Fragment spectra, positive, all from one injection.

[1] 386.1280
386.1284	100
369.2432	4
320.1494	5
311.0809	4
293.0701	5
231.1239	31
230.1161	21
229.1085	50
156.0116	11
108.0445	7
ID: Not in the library, but it fragments like Sulfapyrazole (Cc1cc(NS(=O)(=O)c2ccc(N)cc2)n(-c2ccccc2)n1) offset by +57.0215 = +C2H3NO. That gives C18H19N5O3S ([M+H]+). Treat the relationship as a lead only. tR 308 s.
Annotated peaks: 108.0445 = C6H6NO+; 156.0116 = C6H6NO2S+; 229.1085 = C12H13N4O+; 230.1161 = C12H14N4O+•; 231.1239 = C12H15N4O+; 293.0701 = C12H13N4O3S+; 386.1284 = precursor

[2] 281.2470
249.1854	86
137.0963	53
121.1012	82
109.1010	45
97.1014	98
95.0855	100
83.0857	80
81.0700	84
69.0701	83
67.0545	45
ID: Composition C18H33O2+; not identified further. tR 312 s.
Annotated peaks: 67.0545 = C5H7+; 69.0701 = C5H9+; 81.0700 = C6H9+; 83.0857 = C6H11+; 95.0855 = C7H11+; 97.1014 = C7H13+; 109.1010 = C8H13+; 121.1012 = C9H13+; 137.0963 = C9H13O+

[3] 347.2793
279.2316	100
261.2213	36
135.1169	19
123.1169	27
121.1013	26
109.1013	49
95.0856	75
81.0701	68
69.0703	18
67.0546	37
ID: C19H39O5+; most likely C19H38O5 as [M+H]+. No structure assigned. Class: Fatty Acyls. tR 304 s.
Ranked candidates for C19H38O5 [M+H]+: methyl 9,10,18-trihydroxyoctadecanoate, COC(=O)CCCCCCCC(O)C(O)CCCCCCCCO 4%; 9,18-dihydroxy-10-methoxyoctadecanoic acid, COC(CCCCCCCCO)C(O)CCCCCCCC(=O)O 4%; 10,18-dihydroxy-9-methoxyoctadecanoic acid, COC(CCCCCCCC(=O)O)C(O)CCCCCCCCO 4%; other 88%
Annotated peaks: 67.0546 = C5H7+; 69.0703 = C5H9+; 81.0701 = C6H9+; 95.0856 = C7H11+; 109.1013 = C8H13+; 121.1013 = C9H13+; 123.1169 = C9H15+; 135.1169 = C10H15+; 261.2213 = C18H29O+; 279.2316 = C18H31O2+

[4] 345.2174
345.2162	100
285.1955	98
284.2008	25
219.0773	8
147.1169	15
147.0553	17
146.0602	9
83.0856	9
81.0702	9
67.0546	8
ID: Level 4: C20H28N2O3 | [M+H]+. tR 307 s.
Annotated peaks: 67.0546 = C5H7+; 81.0702 = C6H9+; 83.0856 = C6H11+; 146.0602 = C9H8NO+; 147.0553 = C8H7N2O+; 147.1169 = C11H15+; 219.0773 = C11H11N2O3+; 284.2008 = C19H26NO+; 285.1955 = C18H25N2O+; 345.2162 = precursor

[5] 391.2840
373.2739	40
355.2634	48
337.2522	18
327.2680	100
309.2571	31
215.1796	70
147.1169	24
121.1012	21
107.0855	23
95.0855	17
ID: [M+H]+, C24H38O4, CC(CCC(=O)O)C1CCC2C3CCC4CC(O)CCC4(C)C3CC(=O)C12C, 12-Ketolithocholic acid [level 2]. Belongs to Lipids and lipid-like molecules / Steroids and steroid derivatives. tR 310 s.
Annotated peaks: 95.0855 = C7H11+; 107.0855 = C8H11+; 121.1012 = C9H13+; 147.1169 = C11H15+; 215.1796 = C16H23+; 309.2571 = C23H33+; 327.2680 = C23H35O+; 337.2522 = C24H33O+; 355.2634 = C24H35O2+; 373.2739 = C24H37O3+

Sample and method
Sample origin: Mus musculus
MS platform: Q Exactive
Preparation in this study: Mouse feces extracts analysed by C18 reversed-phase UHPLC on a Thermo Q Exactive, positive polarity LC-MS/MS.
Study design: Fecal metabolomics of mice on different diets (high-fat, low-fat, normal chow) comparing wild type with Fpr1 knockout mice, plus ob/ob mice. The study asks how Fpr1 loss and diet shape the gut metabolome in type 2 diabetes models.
Run details: material: feces; genotype: Fpr1 knockout; medium: normal chow diet
Data set: SEED - Fpr1
